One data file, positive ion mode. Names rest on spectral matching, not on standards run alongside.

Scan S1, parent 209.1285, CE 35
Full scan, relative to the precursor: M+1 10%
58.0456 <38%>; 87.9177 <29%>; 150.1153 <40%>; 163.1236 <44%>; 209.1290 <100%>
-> Ion formula C11H17N2O2+; adduct and structure open. (p = 1.00). It comes off at 352 s.
Assigned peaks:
  150.1153 C9H14N2+•
  163.1236 C10H15N2+ (loss of CH2O2)
  209.1290 precursor

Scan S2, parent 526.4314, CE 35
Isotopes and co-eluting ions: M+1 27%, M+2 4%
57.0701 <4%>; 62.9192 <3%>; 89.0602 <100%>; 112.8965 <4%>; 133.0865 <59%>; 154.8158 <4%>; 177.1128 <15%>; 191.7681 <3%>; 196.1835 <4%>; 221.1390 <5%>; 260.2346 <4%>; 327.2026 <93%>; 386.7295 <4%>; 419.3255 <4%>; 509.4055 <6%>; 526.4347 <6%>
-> C27H60NO8+; most likely C27H56O8 as [M+NH4]+. No structure assigned. Likely class: Organooxygen compounds. (p = 0.97). It comes off at 1176 s.
Assigned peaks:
  327.2026 C14H31O8+
  509.4055 C27H57O8+ (loss of NH3)
  526.4347 precursor
Possible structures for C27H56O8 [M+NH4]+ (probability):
  CCCCCCCCCCCCCOCCOCCOCCOCCOCCOCCOCCO, p=0.19
  CCCCCCCCCCCC(C)OCCOCCOCCOCCOCCOCCOCCO (in silico), p=0.10
  something else, p=0.71

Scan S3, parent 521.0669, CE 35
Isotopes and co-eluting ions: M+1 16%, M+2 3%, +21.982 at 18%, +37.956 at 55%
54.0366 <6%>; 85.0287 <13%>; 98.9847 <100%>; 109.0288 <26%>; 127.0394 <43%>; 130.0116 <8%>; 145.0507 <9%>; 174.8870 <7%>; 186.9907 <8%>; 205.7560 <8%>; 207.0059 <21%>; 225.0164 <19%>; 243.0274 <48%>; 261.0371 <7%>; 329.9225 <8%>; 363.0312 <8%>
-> Ion formula C12H27O18P2+; adduct and structure open. Likely class: Organooxygen compounds. (p = 0.99). It comes off at 386 s.
Assigned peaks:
  85.0287 C4H5O2+
  98.9847 H4O4P+
  109.0288 C6H5O2+
  127.0394 C6H7O3+
  145.0507 C6H9O4+
  207.0059 C6H8O6P+
  225.0164 C6H10O7P+
  243.0274 C6H12O8P+
  261.0371 C6H14O9P+

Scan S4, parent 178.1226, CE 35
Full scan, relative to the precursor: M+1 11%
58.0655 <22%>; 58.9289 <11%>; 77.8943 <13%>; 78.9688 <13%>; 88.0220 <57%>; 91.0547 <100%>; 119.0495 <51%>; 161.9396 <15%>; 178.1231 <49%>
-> Ion formula C11H16NO+; adduct and structure open. (p = 1.00). It comes off at 1292 s.
Assigned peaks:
  58.0655 C3H8N+
  91.0547 C7H7+ (loss of C4H9NO)
  119.0495 C8H7O+ (loss of C3H9N)
  178.1231 precursor
Possible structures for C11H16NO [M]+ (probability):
  trimethyl(phenacyl)azanium, C[N+](C)(C)CC(=O)c1ccccc1, p=0.52
  something else, p=0.48

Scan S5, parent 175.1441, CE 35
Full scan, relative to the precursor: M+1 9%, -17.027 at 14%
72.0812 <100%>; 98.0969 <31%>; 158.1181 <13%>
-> C8H19N2O2+; most likely C8H18N2O2 as [M+H]+. No structure assigned. (p = 0.90). It comes off at 335 s.
Assigned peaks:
  72.0812 C4H10N+
  98.0969 C6H12N+ (loss of C2H7NO2)
  158.1181 C8H16NO2+ (loss of NH3)
Possible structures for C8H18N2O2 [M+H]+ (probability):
  CC(CC(=O)O)NCCCCN, p=0.15
  methyl 2-(4-aminobutylamino)propanoate, COC(=O)C(C)NCCCCN, p=0.03
  something else, p=0.82

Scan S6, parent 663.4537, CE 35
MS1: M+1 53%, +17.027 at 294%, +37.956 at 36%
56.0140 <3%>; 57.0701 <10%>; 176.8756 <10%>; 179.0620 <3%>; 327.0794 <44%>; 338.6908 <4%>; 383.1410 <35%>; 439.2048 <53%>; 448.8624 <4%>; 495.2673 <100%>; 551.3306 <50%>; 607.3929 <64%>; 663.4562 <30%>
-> [M+H]+ of C42H63O4P. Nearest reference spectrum Tris(2,4-di-tert-butylphenyl)phosphate, CC(C)(C)c1ccc(OP(=O)(Oc2ccc(C(C)(C)C)cc2C(C)(C)C)Oc2ccc(C(C)(C)C)cc2C(C)(C)C)c(C(C)(C)C)c1; the fit is partial, so an isomer is as likely. Class: Organic phosphoric acids and derivatives. It comes off at 1200 s.
Assigned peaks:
  383.1410 C22H24O4P+
  439.2048 C26H32O4P+
  495.2673 C30H40O4P+
  551.3306 C34H48O4P+
  607.3929 C38H56O4P+ (loss of C4H8)
  663.4562 precursor

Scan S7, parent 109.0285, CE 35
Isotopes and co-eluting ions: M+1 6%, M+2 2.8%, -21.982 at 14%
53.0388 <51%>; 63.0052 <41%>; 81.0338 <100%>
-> Ion formula C6H5O2+; adduct and structure open. (p = 1.00). It comes off at 381 s.
Assigned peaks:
  53.0388 C4H5+ (loss of C2O2)
  81.0338 C5H5O+ (loss of CO)
Possible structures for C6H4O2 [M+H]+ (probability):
  1,4-benzoquinone, O=C1C=CC(=O)C=C1, p=0.24
  1,2-Benzoquinone, O=C1C=CC=CC1=O, p=0.03
  something else, p=0.73

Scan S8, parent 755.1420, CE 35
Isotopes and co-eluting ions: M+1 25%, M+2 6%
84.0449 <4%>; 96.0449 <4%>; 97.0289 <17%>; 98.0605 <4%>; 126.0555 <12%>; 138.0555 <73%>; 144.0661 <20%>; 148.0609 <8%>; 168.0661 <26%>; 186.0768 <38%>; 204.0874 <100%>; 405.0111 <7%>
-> Formula only (level 4): C22H34N4O23S, [M+H]+. It comes off at 365 s.
Assigned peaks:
  96.0449 C5H6NO+
  97.0289 C5H5O2+
  98.0605 C5H8NO+
  126.0555 C6H8NO2+
  138.0555 C7H8NO2+
  144.0661 C6H10NO3+
  148.0609 C5H10NO4+
  168.0661 C8H10NO3+
  186.0768 C8H12NO4+
  204.0874 C8H14NO5+

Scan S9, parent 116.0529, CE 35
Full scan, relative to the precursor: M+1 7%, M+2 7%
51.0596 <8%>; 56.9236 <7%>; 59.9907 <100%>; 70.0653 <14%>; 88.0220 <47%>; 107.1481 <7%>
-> Ion formula C5H10NS+; adduct and structure open. (p = 1.00). It comes off at 1180 s.
Assigned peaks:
  59.9907 CH2NS+ (loss of C4H8)
  70.0653 C4H8N+ (loss of CH2S)
  88.0220 C3H6NS+ (loss of C2H4)

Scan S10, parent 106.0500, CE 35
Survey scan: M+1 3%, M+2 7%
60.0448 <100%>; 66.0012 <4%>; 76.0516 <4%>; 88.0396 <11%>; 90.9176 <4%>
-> C3H8NO3+; most likely C3H7NO3 as [M+H]+. No structure assigned. Likely class: Carboxylic acids and derivatives. (p = 0.86). It comes off at 382 s.
Assigned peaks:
  60.0448 C2H6NO+ (loss of CH2O2)
  88.0396 C3H6NO2+ (loss of H2O)
Possible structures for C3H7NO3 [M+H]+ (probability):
  SERINE, NC(CO)C(=O)O, p=0.42
  1-amino-1,3-dihydroxypropan-2-one, NC(O)C(=O)CO, p=0.06
  Isoserine, NCC(O)C(=O)O, p=0.03
  something else, p=0.49

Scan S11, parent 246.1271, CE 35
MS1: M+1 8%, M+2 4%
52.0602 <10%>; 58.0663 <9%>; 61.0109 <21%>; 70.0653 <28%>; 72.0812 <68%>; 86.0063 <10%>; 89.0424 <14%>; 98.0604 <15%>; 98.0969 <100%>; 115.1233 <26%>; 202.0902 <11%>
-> Ion formula probably C10H20N3O2S+. (p = 0.68). It comes off at 391 s.
Assigned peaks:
  58.0663 C3H8N+
  61.0109 C2H5S+
  70.0653 C4H8N+
  72.0812 C4H10N+
  86.0063 C3H4NS+
  89.0424 C4H9S+
  98.0604 C5H8NO+
  98.0969 C6H12N+
  115.1233 C6H15N2+
  202.0902 C9H16NO2S+ (loss of CH4N2)

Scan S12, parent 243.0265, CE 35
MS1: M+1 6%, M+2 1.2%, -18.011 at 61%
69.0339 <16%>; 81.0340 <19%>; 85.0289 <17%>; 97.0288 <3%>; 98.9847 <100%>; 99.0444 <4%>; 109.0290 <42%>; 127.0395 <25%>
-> Ion formula C6H12O8P+; adduct and structure open. Likely class: Organooxygen compounds. (p = 1.00). It comes off at 383 s.
Assigned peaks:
  69.0339 C4H5O+
  81.0340 C5H5O+
  85.0289 C4H5O2+
  98.9847 H4O4P+
  99.0444 C5H7O2+
  109.0290 C6H5O2+
  127.0395 C6H7O3+

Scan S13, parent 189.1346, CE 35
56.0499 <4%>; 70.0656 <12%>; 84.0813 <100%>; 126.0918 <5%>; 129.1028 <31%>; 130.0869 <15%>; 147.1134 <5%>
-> Ion formula C7H17N4O2+; adduct and structure open. Likely class: Carboxylic acids and derivatives. (p = 1.00). It comes off at 378 s.
Assigned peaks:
  70.0656 C4H8N+
  84.0813 C5H10N+
  129.1028 C6H13N2O+ (loss of CH4N2O)
  130.0869 C6H12NO2+ (loss of CH5N3)
  147.1134 C6H15N2O2+ (loss of CH2N2)

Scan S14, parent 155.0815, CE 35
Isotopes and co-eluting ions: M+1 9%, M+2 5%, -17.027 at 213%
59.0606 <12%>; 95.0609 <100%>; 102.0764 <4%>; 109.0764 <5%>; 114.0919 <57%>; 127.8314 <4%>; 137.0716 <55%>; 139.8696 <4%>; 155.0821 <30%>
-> C7H11N2O2+; most likely C7H10N2O2 as [M+H]+. No structure assigned. (p = 0.99). It comes off at 325 s.
Assigned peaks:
  59.0606 C2H7N2+ (loss of C5H4O2)
  95.0609 C5H7N2+ (loss of C2H4O2)
  109.0764 C6H9N2+ (loss of CH2O2)
  137.0716 C7H9N2O+ (loss of H2O)
  155.0821 precursor
Possible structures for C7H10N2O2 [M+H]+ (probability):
  3-(1-methylimidazol-4-yl)propanoic acid, Cn1cnc(CCC(=O)O)c1, p=0.07
  3-(5-methyl-1H-imidazol-4-yl)propanoic acid, Cc1[nH]cnc1CCC(=O)O, p=0.06
  something else, p=0.87

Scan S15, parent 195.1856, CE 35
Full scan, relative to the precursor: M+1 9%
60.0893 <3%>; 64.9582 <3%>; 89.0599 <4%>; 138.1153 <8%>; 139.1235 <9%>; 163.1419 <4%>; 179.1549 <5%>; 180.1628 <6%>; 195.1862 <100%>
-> Ion formula C12H23N2+; adduct and structure open. (p = 0.99). It comes off at 1196 s.
Assigned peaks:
  139.1235 C8H15N2+ (loss of C4H8)
  179.1549 C11H19N2+ (loss of CH4)
  195.1862 precursor

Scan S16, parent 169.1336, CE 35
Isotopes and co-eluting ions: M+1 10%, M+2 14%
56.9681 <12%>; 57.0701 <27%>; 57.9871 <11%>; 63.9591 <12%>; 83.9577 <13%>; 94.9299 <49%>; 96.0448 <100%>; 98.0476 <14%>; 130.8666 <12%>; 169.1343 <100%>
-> Ion formula C9H17N2O+; adduct and structure open. (p = 0.99). It comes off at 1175 s.
Assigned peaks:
  57.0701 C4H9+
  96.0448 C5H6NO+ (loss of C4H11N)
  169.1343 precursor

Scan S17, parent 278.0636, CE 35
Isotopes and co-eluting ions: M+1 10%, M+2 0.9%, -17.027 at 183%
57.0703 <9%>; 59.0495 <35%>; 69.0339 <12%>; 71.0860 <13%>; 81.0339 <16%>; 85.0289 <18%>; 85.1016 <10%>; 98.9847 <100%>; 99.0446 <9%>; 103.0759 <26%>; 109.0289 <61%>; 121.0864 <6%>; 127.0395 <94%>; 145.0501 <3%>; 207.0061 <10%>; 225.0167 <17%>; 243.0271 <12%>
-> C6H17NO9P+; most likely C6H13O9P as [M+NH4]+. No structure assigned. Likely class: Organooxygen compounds. (p = 0.99). It comes off at 381 s.
Assigned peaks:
  57.0703 C4H9+
  59.0495 C3H7O+
  69.0339 C4H5O+
  71.0860 C5H11+
  81.0339 C5H5O+
  85.0289 C4H5O2+
  85.1016 C6H13+
  98.9847 H4O4P+
  99.0446 C5H7O2+
  103.0759 C5H11O2+
  109.0289 C6H5O2+
  121.0864 C5H13O3+
  127.0395 C6H7O3+
  207.0061 C6H8O6P+ (loss of H9NO3)
  225.0167 C6H10O7P+ (loss of 2 H2O + NH3)
  243.0271 C6H12O8P+ (loss of H2O + NH3)
Possible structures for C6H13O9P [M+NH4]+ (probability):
  Glucose 6-phosphate, O=P(O)(O)OCC1OC(O)C(O)C(O)C1O, p=0.46
  something else, p=0.54

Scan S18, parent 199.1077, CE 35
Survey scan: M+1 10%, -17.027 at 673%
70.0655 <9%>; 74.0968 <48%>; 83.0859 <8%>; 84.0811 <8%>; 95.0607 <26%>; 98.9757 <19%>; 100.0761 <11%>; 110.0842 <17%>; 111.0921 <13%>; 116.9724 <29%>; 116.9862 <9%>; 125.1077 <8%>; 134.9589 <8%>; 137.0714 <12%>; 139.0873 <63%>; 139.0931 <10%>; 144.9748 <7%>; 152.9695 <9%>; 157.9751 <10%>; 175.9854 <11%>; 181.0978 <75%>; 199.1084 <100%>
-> Ion formula C9H15N2O3+; adduct and structure open. (p = 0.98). It comes off at 333 s.
Assigned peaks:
  70.0655 C4H8N+
  74.0968 C4H12N+
  83.0859 C6H11+
  84.0811 C5H10N+
  95.0607 C5H7N2+
  100.0761 C5H10NO+ (loss of C4H5NO2)
  111.0921 C6H11N2+ (loss of C3H4O3)
  125.1077 C7H13N2+ (loss of C2H2O3)
  137.0714 C7H9N2O+ (loss of C2H6O2)
  139.0873 C7H11N2O+ (loss of C2H4O2)
  181.0978 C9H13N2O2+ (loss of H2O)
  199.1084 precursor

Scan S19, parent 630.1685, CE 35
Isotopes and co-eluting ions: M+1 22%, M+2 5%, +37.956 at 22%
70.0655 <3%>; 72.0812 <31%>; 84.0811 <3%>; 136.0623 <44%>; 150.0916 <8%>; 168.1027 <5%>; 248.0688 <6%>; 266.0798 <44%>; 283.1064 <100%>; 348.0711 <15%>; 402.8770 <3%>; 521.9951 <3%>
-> C19H34N7O13P2+; most likely C19H33N7O13P2 as [M+H]+. No structure assigned. Likely class: Purine nucleotides. (p = 0.92). It comes off at 405 s.
Assigned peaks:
  72.0812 C4H10N+
  136.0623 C5H6N5+
  168.1027 C9H14NO2+
Possible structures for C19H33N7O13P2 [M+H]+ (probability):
  NCCCCNC1OC(COP(=O)(O)OP(=O)(O)OCC2OC(n3cnc4c(N)ncnc43)C(O)C2O)C(O)C1O (in silico), p=0.14
  NCCCCNCC(=O)C(O)C(O)COP(=O)(O)OP(=O)(O)OCC1OC(n2cnc3c(N)ncnc32)C(O)C1O (in silico), p=0.03
  something else, p=0.83

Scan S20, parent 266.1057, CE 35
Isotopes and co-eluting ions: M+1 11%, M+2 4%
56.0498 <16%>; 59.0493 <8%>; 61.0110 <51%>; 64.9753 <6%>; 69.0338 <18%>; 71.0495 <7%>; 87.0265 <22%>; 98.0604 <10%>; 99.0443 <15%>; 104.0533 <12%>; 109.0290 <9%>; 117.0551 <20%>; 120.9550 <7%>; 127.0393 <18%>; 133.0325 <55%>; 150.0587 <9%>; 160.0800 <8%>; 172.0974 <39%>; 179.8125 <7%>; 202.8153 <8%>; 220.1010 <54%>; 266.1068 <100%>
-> C10H20NO5S+; most likely C10H19NO5S as [M+H]+. No structure assigned. Likely class: Carboxylic acids and derivatives. (p = 0.95). It comes off at 388 s.
Assigned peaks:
  56.0498 C3H6N+
  59.0493 C3H7O+
  61.0110 C2H5S+
  69.0338 C4H5O+
  71.0495 C4H7O+
  87.0265 C4H7S+
  98.0604 C5H8NO+
  99.0443 C5H7O2+
  104.0533 C4H10NS+
  109.0290 C6H5O2+
  117.0551 C5H9O3+
  127.0393 C6H7O3+
  133.0325 C5H9O2S+
  150.0587 C5H12NO2S+
  160.0800 C7H14NOS+
  172.0974 C8H14NO3+ (loss of C2H6O2S)
  220.1010 C9H18NO3S+ (loss of CH2O2)
  266.1068 precursor

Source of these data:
Species: Vibrio cholerae
Mass spectrometer: Thermo Fusion Orbitrap
Material: bacterial cells
Strain: N16961 background
Method: hilic pos
This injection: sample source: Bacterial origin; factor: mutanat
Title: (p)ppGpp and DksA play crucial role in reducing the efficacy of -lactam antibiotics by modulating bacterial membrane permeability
